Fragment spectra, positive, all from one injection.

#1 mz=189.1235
data = [(86.0964, 100, "C5H12N+"), (132.1021, 62, "C6H14NO2+ (loss of C2H3NO)"), (143.1179, 50, "C7H15N2O+ (loss of CH2O2)"), (133.1054, 7), (87.0997, 6), (189.1234, 5, "precursor"), (72.0810, 4), (121.9664, 4), (166.9872, 3), (148.9771, 3), (144.1216, 3), (153.0912, 3), (124.0598, 3), (141.0551, 3), (66.0787, 2), (99.9667, 2), (70.0625, 2)]
ID: C8H17N2O3+; most likely C8H16N2O3 as [M+H]+. No structure assigned. Class: Carboxylic acids and derivatives. (p = 0.96). Retention 39 s.
Structure candidates for C8H16N2O3 [M+H]+, most likely first: 15% Gly-Ile, CCC(C)C(NC(=O)CN)C(=O)O; 12% Gly-Leu, CC(C)CC(NC(=O)CN)C(=O)O; 73% something else

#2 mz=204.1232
data = [(85.0284, 100, "C4H5O2+ acylcarnitine marker"), (204.1231, 45, "precursor"), (60.0812, 17, "C3H10N+ protonated trimethylamine"), (145.0497, 15, "C6H9O4+ (*CC(CC(=O)O)OC(C)=O)"), (128.9509, 5), (86.0318, 4), (138.0551, 3), (144.1020, 3, "C7H14NO2+ (loss of C2H4O2)"), (109.0648, 3), (126.0551, 3), (163.9400, 2), (90.9766, 2), (158.1174, 2), (60.0446, 2), (169.0861, 2), (146.0531, 1), (144.0658, 1), (84.0443, 1), (176.9721, 1)]
ID: Acetylcarnitine, C9H18NO4, [M]+, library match (level 2). SMILES CC(=O)OC(CC(=O)O)C[N+](C)(C)C. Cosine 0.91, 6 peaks. Retention 28 s.

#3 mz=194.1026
data = [(158.0812, 100, "C7H12NO3+ (loss of 2 H2O)"), (176.0918, 82, "C7H14NO4+ (loss of H2O)"), (86.0600, 28, "C4H8NO+"), (135.0442, 25), (194.1034, 20, "precursor"), (86.0964, 16, "C5H12N+"), (131.9513, 14), (140.0708, 13, "C7H10NO2+ (loss of 3 H2O)"), (170.9730, 12), (89.0598, 10, "C4H9O2+"), (172.9777, 10), (116.0706, 9, "C5H10NO2+ (loss of C2H6O3)"), (112.0757, 9, "C6H10NO+ (loss of CH6O4)"), (70.0654, 8, "C4H8N+"), (159.0844, 8), (125.9643, 8), (98.0599, 8, "C5H8NO+ (loss of C2H8O4)"), (177.0951, 8), (58.0655, 6, "C3H8N+"), (176.9718, 6), (149.9616, 6), (126.9723, 6)]
ID: Tentative composition C7H16NO5+. (p = 0.69). Retention 25 s.

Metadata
Sample origin: Mus sp.
Instrument: Q Exactive
Material: small intestine lumen contents
Project: Mice GI lumen contents
